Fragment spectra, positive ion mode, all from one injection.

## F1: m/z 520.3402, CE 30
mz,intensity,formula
86.0971,145,C5H12N+
92.0769,201,
104.1072,749,C5H14NO+
135.1785,116,
153.9336,124,
184.0737,999,C5H15NO4P+
200.9825,115,
222.2195,153,
258.8098,132,
309.2092,144,
Interpretation: Fragments are those of a lysophosphatidylcholine. Mass fits LPC 18:2, C26H50NO7P, as [M+H]+. It comes off at 5.7 min.

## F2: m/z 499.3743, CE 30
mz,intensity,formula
59.0613,999,C2H7N2+
71.0863,154,C5H11+
85.1018,102,C6H13+
89.0604,460,
121.0649,174,C8H9O+
133.0863,327,
165.0911,158,C10H13O2+
177.1113,99,
247.2055,113,
291.2324,102,C19H31O2+
Interpretation: Ion formula C27H51N2O6+; adduct and structure open. Another ion of the same compound would help confirm this. It comes off at 5.7 min.

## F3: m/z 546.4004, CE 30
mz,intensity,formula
57.0708,127,C4H9+
71.0864,347,C5H11+
85.1019,210,C6H13+
89.0604,999,
121.0651,262,C8H9O+
133.0860,589,
165.0910,193,C10H13O2+
177.1116,119,
247.2056,220,
291.2315,210,
Interpretation: Likely formula C29H52O8 ([M+NH4]+, ion C29H56NO8+). Likely class: Phenol ethers. It comes off at 5.5 min.
Chance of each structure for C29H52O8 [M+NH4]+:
  CCCCCCCCCc1ccc(OCCOCCOCCOCCOCCOCCOCCO)cc1: 0.49
  CCCCCCC(C)(C)c1ccc(OCCOCCOCCOCCOCCOCCOCCO)cc1: 0.06
  CCC(C)CCC(CC)c1ccc(OCCOCCOCCOCCOCCOCCOCCO)cc1: 0.05
  CC(C)CCCCCCc1ccc(OCCOCCOCCOCCOCCOCCOCCO)cc1: 0.03
  other: 0.37

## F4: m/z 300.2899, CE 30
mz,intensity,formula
57.0709,250,C4H9+
62.0609,636,C2H8NO+
92.0745,376,
92.0795,366,
132.9048,209,
136.9399,534,
168.8842,205,
240.2322,999,
253.8015,212,
300.2901,291,C18H38NO2+ (precursor)
Interpretation: NAE 16:0, C18H37NO2, [M+H]+; N-acylethanolamine by its class-specific fragments. It comes off at 7.0 min.

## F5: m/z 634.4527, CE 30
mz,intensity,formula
57.0706,216,C4H9+
71.0863,486,C5H11+
89.0604,999,C4H9O2+
92.0791,211,
133.0861,699,C6H13O3+
275.8371,220,
354.3875,216,
544.9926,235,
Interpretation: [M+NH4]+ of C33H60O10: Nonoxynol-9, CCCCCCCCCc1ccc(OCCOCCOCCOCCOCCOCCOCCOCCOCCO)cc1, or an isomer much like it. Likely class: Phenol ethers. It comes off at 7.5 min.
Chance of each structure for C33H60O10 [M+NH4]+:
  Nonoxynol-9, CCCCCCCCCc1ccc(OCCOCCOCCOCCOCCOCCOCCOCCOCCO)cc1: 0.34
  CCCCCCCCCc1ccccc1OCCOCCOCCOCCOCCOCCOCCOCCOCCO: 0.03
  other: 0.63

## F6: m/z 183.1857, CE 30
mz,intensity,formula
71.0863,208,C5H11+
84.0814,63,C5H10N+ (C6H13N lost)
86.0971,184,C5H12N+ (C6H11N lost)
98.0969,44,C6H12N+ (C5H11N lost)
98.9759,66,
100.1125,208,C6H14N+ (C5H9N lost)
113.1079,42,C6H13N2+ (C5H10 lost)
124.1122,54,C8H14N+ (C3H9N lost)
125.1076,36,C7H13N2+ (C4H10 lost)
183.1856,999,C11H23N2+ (precursor)
Interpretation: Ion formula C11H23N2+; adduct and structure open. It comes off at 7.4 min.

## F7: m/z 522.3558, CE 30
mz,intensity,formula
59.0612,134,
86.0971,172,C5H12N+
104.1074,890,C5H14NO+
125.0003,69,C2H6O4P+
184.0735,999,C5H15NO4P+
184.7995,37,
185.0760,71,
450.3569,45,
504.3424,44,
522.3563,98,C26H53NO7P+ (precursor)
Interpretation: lysophosphatidylcholine; LPC 18:1; C26H52NO7P; [M+H]+. It comes off at 6.4 min.

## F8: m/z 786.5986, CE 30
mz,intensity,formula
184.0732,999,C5H15NO4P+
207.1494,80,
213.2659,83,
272.0296,96,
449.3573,83,
483.0790,80,
560.7748,89,
572.2974,87,
573.1104,88,
593.4556,85,C32H66O7P+
Interpretation: Lipid: PC 36:2 (C44H84NO8P, [M+H]+). It comes off at 7.6 min.

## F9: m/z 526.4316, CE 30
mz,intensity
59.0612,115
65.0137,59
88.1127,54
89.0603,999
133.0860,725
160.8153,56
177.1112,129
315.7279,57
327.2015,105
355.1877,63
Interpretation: Likely formula C27H56O8 ([M+NH4]+, ion C27H60NO8+). Likely class: Organooxygen compounds. It comes off at 6.4 min.
Chance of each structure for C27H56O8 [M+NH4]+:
  CCCCCCCCCCCCCOCCOCCOCCOCCOCCOCCOCCO: 0.19
  CCCCCCCCCCCC(C)OCCOCCOCCOCCOCCOCCOCCO (in silico): 0.10
  other: 0.71

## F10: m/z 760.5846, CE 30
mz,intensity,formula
86.0970,67,C5H12N+
163.1614,61,
177.0448,54,
184.0732,999,C5H15NO4P+
223.7638,62,
255.1181,56,C20H15+
265.9983,53,
332.9719,67,
522.9308,64,
579.1224,64,
Interpretation: Fragments are those of a phosphatidylcholine. Mass fits PC 34:1, C42H82NO8P, as [M+H]+. It comes off at 7.2 min.

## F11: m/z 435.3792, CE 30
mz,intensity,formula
54.0427,89,
59.0613,999,C2H7N2+
71.0862,86,C5H11+
89.0603,964,
92.0763,114,
104.9928,112,
108.1261,91,
133.0860,672,
177.1124,135,
239.1480,471,
Interpretation: Ion formula C23H51N2O5+; adduct and structure open. Another ion of the same compound would help confirm this. It comes off at 6.5 min.

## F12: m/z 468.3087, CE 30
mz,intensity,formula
66.0501,78,
80.0434,103,
86.0970,131,C5H12N+
92.0747,109,
92.0796,139,
104.1074,768,C5H14NO+
174.2194,91,
184.0734,999,C5H15NO4P+
230.1019,110,
367.3209,112,
Interpretation: lysophosphatidylcholine; LPC 14:0; C22H46NO7P; [M+H]+. It comes off at 5.1 min.

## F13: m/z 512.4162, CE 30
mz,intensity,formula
59.0612,110,
71.0864,74,C5H11+
89.0603,999,C4H9O2+
92.0794,77,
133.0860,570,C6H13O3+
177.1121,188,C8H17O4+
229.9903,79,
297.0807,70,
327.2014,129,
363.1778,80,
Interpretation: Likely formula C26H54O8 ([M+NH4]+, ion C26H58NO8+). Likely class: Organooxygen compounds. It comes off at 5.9 min.
Chance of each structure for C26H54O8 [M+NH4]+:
  Dodecylheptaglycol, CCCCCCCCCCCCOCCOCCOCCOCCOCCOCCOCCO: 0.30
  CCCCCCCCCCC(C)OCCOCCOCCOCCOCCOCCOCCO (in silico): 0.05
  other: 0.65

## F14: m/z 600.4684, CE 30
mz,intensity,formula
59.0612,84,
89.0601,999,C4H9O2+
92.0763,246,
96.8680,95,
121.1112,99,
133.0857,608,C6H13O3+
146.9158,104,
149.9797,92,
177.1123,139,C8H17O4+
258.9705,101,
Interpretation: [M+NH4]+ of C30H62O10: Polidocanol, CCCCCCCCCCCCOCCOCCOCCOCCOCCOCCOCCOCCOCCO, or an isomer much like it. Likely class: Organooxygen compounds. It comes off at 5.7 min.
Chance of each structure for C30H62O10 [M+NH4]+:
  Polidocanol, CCCCCCCCCCCCOCCOCCOCCOCCOCCOCCOCCOCCOCCO: 0.29
  other: 0.71

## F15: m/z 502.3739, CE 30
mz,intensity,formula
57.0708,214,C4H9+
59.0613,415,
71.0864,383,C5H11+
85.1020,255,C6H13+
89.0603,999,
121.0652,435,C8H9O+
133.0860,467,
165.0911,357,C10H13O2+
247.2053,198,
291.2310,280,
Interpretation: Likely formula C27H48O7 ([M+NH4]+, ion C27H52NO7+). Likely class: Phenol ethers. It comes off at 5.7 min.
Chance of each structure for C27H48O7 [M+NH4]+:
  CCCCCCCCCc1ccc(OCCOCCOCCOCCOCCOCCO)cc1: 0.50
  CCCCCCC(C)(C)c1ccc(OCCOCCOCCOCCOCCOCCO)cc1: 0.07
  other: 0.43

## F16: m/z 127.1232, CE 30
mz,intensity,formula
56.0504,155,C3H6N+ (C4H9N lost)
58.0660,798,C3H8N+ (C4H7N lost)
59.0694,32,
70.0659,208,C4H8N+ (C3H7N lost)
72.0815,41,C4H10N+ (C3H5N lost)
88.1126,130,C5H14N+ (C2HN lost)
99.0809,30,
110.0968,32,C7H12N+ (NH3 lost)
125.1074,47,
127.1230,999,C7H15N2+ (precursor)
Interpretation: Ion formula C7H15N2+; adduct and structure open. It comes off at 6.7 min.

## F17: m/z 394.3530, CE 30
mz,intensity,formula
59.0612,588,
89.0604,999,
99.0804,172,C6H11O+
116.9913,201,
125.9346,154,
133.0859,465,
133.1302,163,
149.0235,303,
195.1228,738,C8H19O5+
273.0074,218,
Interpretation: Likely formula C21H44O5 ([M+NH4]+, ion C21H48NO5+). Likely class: Organooxygen compounds. It comes off at 6.5 min.
Chance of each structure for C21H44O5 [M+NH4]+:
  2-[2-[2-(2-tridecoxyethoxy)ethoxy]ethoxy]ethanol, CCCCCCCCCCCCCOCCOCCOCCOCCO: 0.31
  CCCCCCCCCCCC(C)OCCOCCOCCOCCO (in silico): 0.03
  other: 0.66

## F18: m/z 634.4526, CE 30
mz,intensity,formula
57.0707,163,C4H9+
71.0863,330,C5H11+
85.1017,200,C6H13+
87.0446,158,C4H7O2+
89.0603,999,C4H9O2+
121.0649,157,C8H9O+
133.0860,637,C6H13O3+
177.1125,138,C8H17O4+
247.2060,196,C17H27O+
291.2308,247,
Interpretation: [M+NH4]+ of Nonoxynol-9 (C33H60O10); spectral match. CCCCCCCCCc1ccc(OCCOCCOCCOCCOCCOCCOCCOCCOCCO)cc1. It comes off at 5.4 min.

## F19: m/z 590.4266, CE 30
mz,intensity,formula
57.0708,137,C4H9+
71.0863,432,C5H11+
85.1017,250,C6H13+
89.0603,999,
121.0652,190,C8H9O+
133.0860,568,
165.0911,229,C10H13O2+
177.1121,144,
247.2054,300,
291.2317,252,
Interpretation: Likely formula C31H56O9 ([M+NH4]+, ion C31H60NO9+). Likely class: Phenol ethers. It comes off at 5.5 min.
Chance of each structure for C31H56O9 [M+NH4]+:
  CCCCCCCCCc1ccc(OCCOCCOCCOCCOCCOCCOCCOCCO)cc1: 0.42
  CCCCCCC(C)(C)c1ccc(OCCOCCOCCOCCOCCOCCOCCOCCO)cc1: 0.07
  CCC(C)CCC(CC)c1ccc(OCCOCCOCCOCCOCCOCCOCCOCCO)cc1: 0.03
  other: 0.48

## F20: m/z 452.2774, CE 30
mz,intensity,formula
57.0707,486,C4H9+
59.0613,999,
89.0604,438,C4H9O2+
92.0750,465,
92.0797,490,
161.8893,521,
224.7923,406,
311.2578,616,
Interpretation: Fragments are those of a lysophosphatidylethanolamine. Mass fits LPE 16:1, C21H42NO7P, as [M+H]+. It comes off at 5.5 min.

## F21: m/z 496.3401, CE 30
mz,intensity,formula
59.0613,53,
60.0816,49,C3H10N+
86.0970,148,C5H12N+
88.1127,45,C5H14N+
104.1074,848,C5H14NO+
125.0001,70,C2H6O4P+
184.0734,999,C5H15NO4P+
185.0768,54,
478.3307,56,C24H49NO6P+ (H2O lost)
496.3394,86,C24H51NO7P+ (precursor)
Interpretation: Lipid: LPC 16:0 (C24H50NO7P, [M+H]+). It comes off at 6.1 min.

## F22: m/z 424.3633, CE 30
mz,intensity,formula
57.0709,108,C4H9+
59.0612,614,
88.1129,209,
89.0603,999,
120.9914,112,
128.9537,119,
133.0861,548,
231.7414,132,
239.1486,288,
Interpretation: Ion formula C22H50NO6+; adduct and structure open. It comes off at 6.1 min.

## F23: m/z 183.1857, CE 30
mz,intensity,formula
71.0863,194,C5H11+
84.0814,59,C5H10N+ (C6H13N lost)
86.0971,177,C5H12N+ (C6H11N lost)
98.0969,60,C6H12N+ (C5H11N lost)
98.9759,47,
100.1126,192,C6H14N+ (C5H9N lost)
124.1121,55,C8H14N+ (C3H9N lost)
125.1077,40,C7H13N2+ (C4H10 lost)
181.1699,36,
183.1856,999,C11H23N2+ (precursor)
Interpretation: Ion formula C11H23N2+; adduct and structure open. It comes off at 7.8 min.

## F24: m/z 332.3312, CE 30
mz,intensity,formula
58.0661,130,C3H8N+
91.0548,427,C7H7+
92.0585,33,
119.0859,51,C9H11+
128.9535,28,
214.1516,29,
230.2474,53,
240.2686,263,C16H34N+ (C7H8 lost)
241.2724,43,
332.3311,999,C23H42N+ (precursor)
Interpretation: [M]+ of C23H42N: Benzyl-dimethyl-tetradecylammonium, CCCCCCCCCCCCCC[N+](C)(C)Cc1ccccc1, or an isomer much like it. Likely class: Benzene and substituted derivatives. It comes off at 6.1 min.
Chance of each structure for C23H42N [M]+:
  Benzyl-dimethyl-tetradecylammonium, CCCCCCCCCCCCCC[N+](C)(C)Cc1ccccc1: 0.95
  other: 0.05

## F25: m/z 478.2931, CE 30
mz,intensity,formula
59.0611,330,
89.0609,481,C4H9O2+
92.0743,324,
92.0795,810,
124.1025,268,
136.9400,999,
259.8723,332,
330.3504,331,
337.2734,914,
446.3028,423,
Interpretation: [M+H]+ of LPE 18:2, C23H44NO7P (rule-based lipid annotation). It comes off at 5.7 min.

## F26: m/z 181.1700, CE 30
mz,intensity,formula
57.0707,106,C4H9+
71.0863,895,C5H11+
84.0814,270,C5H10N+ (C6H11N lost)
86.0970,769,C5H12N+ (C6H9N lost)
98.0970,231,C6H12N+ (C5H9N lost)
98.9759,247,
100.1125,999,C6H14N+ (C5H7N lost)
113.1077,177,C6H13N2+ (C5H8 lost)
116.9862,129,
181.1695,211,C11H21N2+ (precursor)
Interpretation: Ion formula C11H21N2+; adduct and structure open. It comes off at 8.1 min.

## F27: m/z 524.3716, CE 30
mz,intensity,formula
88.1126,286,C5H14N+
89.0601,326,
104.1074,916,C5H14NO+
133.0865,288,
184.0731,999,C9H12O4+•
434.8492,110,
Interpretation: lysophosphatidylcholine; LPC 18:0; C26H54NO7P; [M+H]+. It comes off at 7.1 min.

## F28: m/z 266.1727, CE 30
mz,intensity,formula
86.0972,24,
90.0919,35,
98.9848,58,
104.9927,189,
118.1230,28,
132.1384,999,C7H18NO+
133.1420,153,
146.1538,194,C8H20NO+
147.1573,21,
Interpretation: Ion formula C13H25NNaO3+; adduct and structure open. Another ion of the same compound would help confirm this. It comes off at 7.8 min.

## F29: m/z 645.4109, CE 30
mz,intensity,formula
59.0613,999,C2H7N2+
60.0646,27,
Interpretation: Ion formula C36H57N2O8+; adduct and structure open. Another ion of the same compound would help confirm this. It comes off at 5.2 min.

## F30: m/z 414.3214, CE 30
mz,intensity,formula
57.0708,333,C4H9+
59.0612,690,
71.0863,759,C5H11+
85.1018,497,C6H13+
89.0605,999,
92.0777,472,
121.0651,915,C8H9O+
133.0859,438,
165.0911,426,C10H13O2+
271.1535,700,
Interpretation: Likely formula C23H40O5 ([M+NH4]+, ion C23H44NO5+). It comes off at 5.8 min.

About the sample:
Sample origin: Homo sapiens
MS platform: Thermo Q Exactive Orbitrap
Study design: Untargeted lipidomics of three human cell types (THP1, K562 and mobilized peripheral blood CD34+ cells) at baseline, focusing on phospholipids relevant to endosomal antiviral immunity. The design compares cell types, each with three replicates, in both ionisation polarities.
This injection: material: cultured cells; strain: mobilized peripheral blood CD34+ cells; chromatography: Reversed phase; ACQUITY UPLC HSS T3 (150 x 2.1mm,1.8um); group: mPB-CD34+
Dataset: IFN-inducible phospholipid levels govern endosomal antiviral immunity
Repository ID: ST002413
